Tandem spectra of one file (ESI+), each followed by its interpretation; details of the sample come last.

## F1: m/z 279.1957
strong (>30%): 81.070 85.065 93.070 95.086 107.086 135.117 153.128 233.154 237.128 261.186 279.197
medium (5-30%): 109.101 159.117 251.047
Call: The ion is C17H27O3+. RT 580 s.
Peaks:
- m/z 81.070 C6H9+
- m/z 85.065 C5H9O+
- m/z 93.070 C7H9+
- m/z 95.086 C7H11+
- m/z 107.086 C8H11+
- m/z 109.101 C8H13+
- m/z 135.117 C10H15+
- m/z 153.128 C10H17O+
- m/z 159.117 C12H15+
- m/z 233.154 C15H21O2+ (C2H6O lost)
- m/z 279.197 C17H27O3+ (precursor)

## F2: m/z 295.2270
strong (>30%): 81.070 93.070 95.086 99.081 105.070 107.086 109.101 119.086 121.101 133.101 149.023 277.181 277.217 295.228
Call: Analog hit: FA 18:3;O2 | [M+H-H2O]+ | delta +2.0157 | +H2. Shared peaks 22, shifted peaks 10. That gives C18H31O3+. The formula is firmer than the structure. RT 580 s.
Peaks:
- m/z 81.070 C6H9+
- m/z 93.070 C7H9+
- m/z 95.086 C7H11+
- m/z 99.081 C6H11O+
- m/z 105.070 C8H9+
- m/z 107.086 C8H11+
- m/z 109.101 C8H13+
- m/z 119.086 C9H11+
- m/z 121.101 C9H13+
- m/z 133.101 C10H13+
- m/z 277.217 C18H29O2+ (H2O lost)
- m/z 295.228 C18H31O3+ (precursor)

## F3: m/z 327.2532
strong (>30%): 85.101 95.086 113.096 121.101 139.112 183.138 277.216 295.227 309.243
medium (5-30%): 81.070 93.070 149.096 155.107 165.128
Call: C19H35O4+; most likely C19H34O4 as [M+H]+. No structure assigned. Likely class: Fatty Acyls. RT 582 s.
Peaks:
- m/z 81.070 C6H9+
- m/z 85.101 C6H13+
- m/z 93.070 C7H9+
- m/z 95.086 C7H11+
- m/z 113.096 C7H13O+
- m/z 121.101 C9H13+
- m/z 139.112 C9H15O+
- m/z 149.096 C10H13O+
- m/z 155.107 C9H15O2+
- m/z 165.128 C11H17O+
- m/z 183.138 C11H19O2+
- m/z 277.216 C18H29O2+ (CH6O2 lost)
- m/z 295.227 C18H31O3+ (CH4O lost)
- m/z 309.243 C19H33O3+ (H2O lost)

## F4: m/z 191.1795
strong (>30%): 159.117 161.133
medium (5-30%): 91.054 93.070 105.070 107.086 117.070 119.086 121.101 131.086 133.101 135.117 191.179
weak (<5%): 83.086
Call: The ion is C14H23+. May be an in-source fragment. RT 585 s.
Peaks:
- m/z 83.086 C6H11+
- m/z 91.054 C7H7+
- m/z 93.070 C7H9+ (C7H14 lost)
- m/z 105.070 C8H9+ (C6H14 lost)
- m/z 107.086 C8H11+ (C6H12 lost)
- m/z 119.086 C9H11+ (C5H12 lost)
- m/z 121.101 C9H13+ (C5H10 lost)
- m/z 133.101 C10H13+ (C4H10 lost)
- m/z 135.117 C10H15+ (C4H8 lost)
- m/z 161.133 C12H17+ (C2H6 lost)
- m/z 191.179 C14H23+ (precursor)

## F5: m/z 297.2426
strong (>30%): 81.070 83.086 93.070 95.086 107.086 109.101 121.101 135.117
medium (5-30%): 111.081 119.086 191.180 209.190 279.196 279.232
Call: The ion is C18H33O3+. RT 587 s.
Peaks:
- m/z 81.070 C6H9+
- m/z 83.086 C6H11+
- m/z 93.070 C7H9+
- m/z 95.086 C7H11+
- m/z 107.086 C8H11+
- m/z 109.101 C8H13+
- m/z 111.081 C7H11O+
- m/z 119.086 C9H11+
- m/z 121.101 C9H13+
- m/z 135.117 C10H15+
- m/z 191.180 C14H23+
- m/z 209.190 C14H25O+ (C4H8O2 lost)
- m/z 279.232 C18H31O2+ (H2O lost)

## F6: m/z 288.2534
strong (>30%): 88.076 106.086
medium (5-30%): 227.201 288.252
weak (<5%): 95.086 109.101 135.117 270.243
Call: [M+H]+ of C16H33NO3: Lauryl diethanolamide, CCCCCCCCCCCC(=O)N(CCO)CCO, or an isomer much like it. Likely class: Fatty Acyls. RT 588 s.
Peaks:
- m/z 88.076 C4H10NO+
- m/z 106.086 C4H12NO2+
- m/z 227.201 C14H27O2+ (C2H7NO lost)
- m/z 270.243 C16H32NO2+ (H2O lost)
- m/z 288.252 C16H34NO3+ (precursor)
Chance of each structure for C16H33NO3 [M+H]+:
- 0.10 Lauryl diethanolamide, CCCCCCCCCCCC(=O)N(CCO)CCO
- 0.90 other

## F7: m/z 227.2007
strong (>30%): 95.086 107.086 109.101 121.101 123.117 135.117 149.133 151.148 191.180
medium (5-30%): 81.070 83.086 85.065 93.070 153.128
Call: The ion is C14H27O2+. Possibly an in-source product of F6. RT 589 s.
Peaks:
- m/z 81.070 C6H9+
- m/z 83.086 C6H11+
- m/z 85.065 C5H9O+
- m/z 93.070 C7H9+
- m/z 95.086 C7H11+
- m/z 107.086 C8H11+
- m/z 109.101 C8H13+
- m/z 121.101 C9H13+
- m/z 123.117 C9H15+
- m/z 149.133 C11H17+ (C3H10O2 lost)
- m/z 151.148 C11H19+ (C3H8O2 lost)
- m/z 153.128 C10H17O+ (C4H10O lost)
- m/z 191.180 C14H23+ (2 H2O lost)

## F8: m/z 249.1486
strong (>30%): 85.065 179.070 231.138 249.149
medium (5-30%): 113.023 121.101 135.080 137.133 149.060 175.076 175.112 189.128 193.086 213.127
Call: C15H21O3+; most likely C15H20O3 as [M+H]+. No structure assigned. RT 591 s.
Peaks:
- m/z 85.065 C5H9O+
- m/z 113.023 C5H5O3+
- m/z 121.101 C9H13+
- m/z 135.080 C9H11O+
- m/z 137.133 C10H17+
- m/z 149.060 C9H9O2+
- m/z 175.076 C11H11O2+ (C4H10O lost)
- m/z 175.112 C12H15O+ (C3H6O2 lost)
- m/z 179.070 C10H11O3+ (C5H10 lost)
- m/z 189.128 C13H17O+ (C2H4O2 lost)
- m/z 193.086 C11H13O3+ (C4H8 lost)
- m/z 213.127 C15H17O+ (2 H2O lost)
- m/z 231.138 C15H19O2+ (H2O lost)
- m/z 249.149 C15H21O3+ (precursor)

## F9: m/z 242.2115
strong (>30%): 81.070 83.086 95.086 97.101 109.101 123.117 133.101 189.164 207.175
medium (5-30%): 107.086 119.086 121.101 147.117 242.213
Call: The ion is C14H28NO2+. RT 591 s.
Peaks:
- m/z 81.070 C6H9+
- m/z 83.086 C6H11+
- m/z 95.086 C7H11+
- m/z 97.101 C7H13+
- m/z 107.086 C8H11+
- m/z 109.101 C8H13+
- m/z 119.086 C9H11+
- m/z 121.101 C9H13+
- m/z 123.117 C9H15+
- m/z 133.101 C10H13+
- m/z 147.117 C11H15+ (C3H13NO2 lost)
- m/z 189.164 C14H21+ (2 H2O + NH3 lost)
- m/z 207.175 C14H23O+ (H2O + NH3 lost)
- m/z 242.213 C14H28NO2+ (precursor)

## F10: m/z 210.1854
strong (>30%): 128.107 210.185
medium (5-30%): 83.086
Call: The ion is C13H24NO+. RT 592 s.
Peaks:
- m/z 83.086 C6H11+
- m/z 128.107 C7H14NO+ (C6H10 lost)
- m/z 210.185 C13H24NO+ (precursor)

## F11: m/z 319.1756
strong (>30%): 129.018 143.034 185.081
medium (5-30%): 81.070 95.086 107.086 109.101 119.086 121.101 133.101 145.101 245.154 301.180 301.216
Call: C15H27O7+; most likely C15H26O7 as [M+H]+. No structure assigned. RT 593 s.
Peaks:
- m/z 81.070 C6H9+
- m/z 95.086 C7H11+
- m/z 107.086 C8H11+
- m/z 109.101 C8H13+
- m/z 119.086 C9H11+
- m/z 121.101 C9H13+
- m/z 129.018 C5H5O4+
- m/z 133.101 C10H13+
- m/z 143.034 C6H7O4+
- m/z 145.101 C11H13+
- m/z 185.081 C9H13O4+

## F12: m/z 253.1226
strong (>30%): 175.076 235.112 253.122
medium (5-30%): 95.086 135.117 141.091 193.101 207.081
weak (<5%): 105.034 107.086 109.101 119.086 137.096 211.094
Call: C17H17O2+; most likely C17H16O2 as [M+H]+. No structure assigned. RT 593 s.
Peaks:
- m/z 95.086 C7H11+
- m/z 105.034 C7H5O+
- m/z 107.086 C8H11+
- m/z 119.086 C9H11+
- m/z 137.096 C9H13O+
- m/z 175.076 C11H11O2+ (C6H6 lost)
- m/z 193.101 C15H13+ (C2H4O2 lost)
- m/z 207.081 C15H11O+ (C2H6O lost)
- m/z 235.112 C17H15O+ (H2O lost)
- m/z 253.122 C17H17O2+ (precursor)

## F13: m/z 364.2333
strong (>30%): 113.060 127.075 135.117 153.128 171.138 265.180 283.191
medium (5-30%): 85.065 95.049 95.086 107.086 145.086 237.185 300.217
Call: C17H34NO7+; most likely C17H30O7 as [M+NH4]+. No structure assigned. RT 593 s.
Peaks:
- m/z 85.065 C5H9O+
- m/z 95.049 C6H7O+
- m/z 95.086 C7H11+
- m/z 107.086 C8H11+
- m/z 113.060 C6H9O2+
- m/z 127.075 C7H11O2+
- m/z 135.117 C10H15+
- m/z 145.086 C7H13O3+
- m/z 153.128 C10H17O+
- m/z 171.138 C10H19O2+
- m/z 237.185 C15H25O2+
- m/z 265.180 C16H25O3+ (CH9NO4 lost)
- m/z 283.191 C16H27O4+ (CH7NO3 lost)
- m/z 300.217 C16H30NO4+ (CH2O2 + H2O lost)

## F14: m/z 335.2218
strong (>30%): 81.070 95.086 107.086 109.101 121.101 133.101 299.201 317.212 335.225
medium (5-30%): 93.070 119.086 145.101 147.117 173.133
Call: Unknown. RT 594 s.

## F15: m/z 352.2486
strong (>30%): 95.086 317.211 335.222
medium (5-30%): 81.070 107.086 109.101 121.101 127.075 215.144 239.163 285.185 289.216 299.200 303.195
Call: C20H34NO4+; most likely C20H30O4 as [M+NH4]+. No structure assigned. RT 596 s.
Peaks:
- m/z 81.070 C6H9+
- m/z 95.086 C7H11+
- m/z 107.086 C8H11+
- m/z 109.101 C8H13+
- m/z 121.101 C9H13+
- m/z 127.075 C7H11O2+
- m/z 285.185 C19H25O2+ (CH9NO2 lost)
- m/z 289.216 C19H29O2+ (CH5NO2 lost)
- m/z 299.200 C20H27O2+ (2 H2O + NH3 lost)
- m/z 303.195 C19H27O3+ (CH7NO lost)
- m/z 317.211 C20H29O3+ (H2O + NH3 lost)
- m/z 335.222 C20H31O4+ (NH3 lost)

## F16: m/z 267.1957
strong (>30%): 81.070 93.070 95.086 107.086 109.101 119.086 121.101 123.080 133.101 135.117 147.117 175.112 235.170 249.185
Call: C16H27O3+; most likely C16H26O3 as [M+H]+. No structure assigned. RT 597 s.
Peaks:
- m/z 81.070 C6H9+
- m/z 93.070 C7H9+
- m/z 95.086 C7H11+
- m/z 107.086 C8H11+
- m/z 109.101 C8H13+
- m/z 119.086 C9H11+
- m/z 121.101 C9H13+
- m/z 123.080 C8H11O+
- m/z 133.101 C10H13+
- m/z 135.117 C10H15+
- m/z 147.117 C11H15+
- m/z 235.170 C15H23O2+ (CH4O lost)
- m/z 249.185 C16H25O2+ (H2O lost)
Chance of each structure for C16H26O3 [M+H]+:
- 0.12 COC(=O)C=C(C)CCC=C(C)CCC1OC1(C)C
- 0.88 other

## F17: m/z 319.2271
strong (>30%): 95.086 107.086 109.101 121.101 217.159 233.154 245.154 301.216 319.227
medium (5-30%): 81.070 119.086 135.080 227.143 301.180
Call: The ion is C20H31O3+. RT 600 s.
Peaks:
- m/z 81.070 C6H9+
- m/z 95.086 C7H11+
- m/z 107.086 C8H11+
- m/z 109.101 C8H13+
- m/z 119.086 C9H11+
- m/z 121.101 C9H13+
- m/z 135.080 C9H11O+
- m/z 217.159 C15H21O+
- m/z 233.154 C15H21O2+ (C5H10O lost)
- m/z 245.154 C16H21O2+ (C4H10O lost)
- m/z 301.216 C20H29O2+ (H2O lost)
- m/z 319.227 C20H31O3+ (precursor)

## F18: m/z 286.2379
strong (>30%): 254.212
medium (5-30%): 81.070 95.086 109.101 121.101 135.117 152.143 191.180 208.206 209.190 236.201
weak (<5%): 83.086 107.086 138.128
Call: The ion is C16H32NO3+. RT 601 s.
Peaks:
- m/z 81.070 C6H9+
- m/z 83.086 C6H11+
- m/z 95.086 C7H11+
- m/z 107.086 C8H11+
- m/z 109.101 C8H13+
- m/z 121.101 C9H13+
- m/z 135.117 C10H15+
- m/z 138.128 C9H16N+
- m/z 152.143 C10H18N+
- m/z 191.180 C14H23+ (C2H9NO3 lost)
- m/z 208.206 C14H26N+ (C2H6O3 lost)
- m/z 209.190 C14H25O+ (C2H7NO2 lost)
- m/z 236.201 C15H26NO+ (CH6O2 lost)
- m/z 254.212 C15H28NO2+ (CH4O lost)

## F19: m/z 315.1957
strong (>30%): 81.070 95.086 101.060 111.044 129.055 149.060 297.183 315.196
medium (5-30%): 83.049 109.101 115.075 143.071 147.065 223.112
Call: The ion is C20H27O3+. RT 601 s.
Peaks:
- m/z 81.070 C6H9+
- m/z 83.049 C5H7O+
- m/z 95.086 C7H11+
- m/z 101.060 C5H9O2+
- m/z 109.101 C8H13+
- m/z 111.044 C6H7O2+
- m/z 115.075 C6H11O2+
- m/z 129.055 C6H9O3+
- m/z 143.071 C7H11O3+
- m/z 149.060 C9H9O2+
- m/z 315.196 C20H27O3+ (precursor)

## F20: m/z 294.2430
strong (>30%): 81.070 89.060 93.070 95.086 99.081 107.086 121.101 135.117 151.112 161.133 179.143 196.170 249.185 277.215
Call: The ion is C18H32NO2+. RT 601 s.
Peaks:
- m/z 81.070 C6H9+
- m/z 93.070 C7H9+
- m/z 95.086 C7H11+
- m/z 99.081 C6H11O+
- m/z 107.086 C8H11+
- m/z 121.101 C9H13+
- m/z 135.117 C10H15+
- m/z 151.112 C10H15O+
- m/z 161.133 C12H17+
- m/z 179.143 C12H19O+
- m/z 196.170 C12H22NO+ (C6H10O lost)
- m/z 249.185 C16H25O2+ (C2H7N lost)

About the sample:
Source given for the study: environmental samples
Instrument: Q Exactive
Study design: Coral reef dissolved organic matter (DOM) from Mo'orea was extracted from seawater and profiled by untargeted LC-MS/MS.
Method: Q Exactive LC-MS/MS, PPL extract
Setting: coral reef, Mo'orea
Material: seawater DOM (PPL extract)
Data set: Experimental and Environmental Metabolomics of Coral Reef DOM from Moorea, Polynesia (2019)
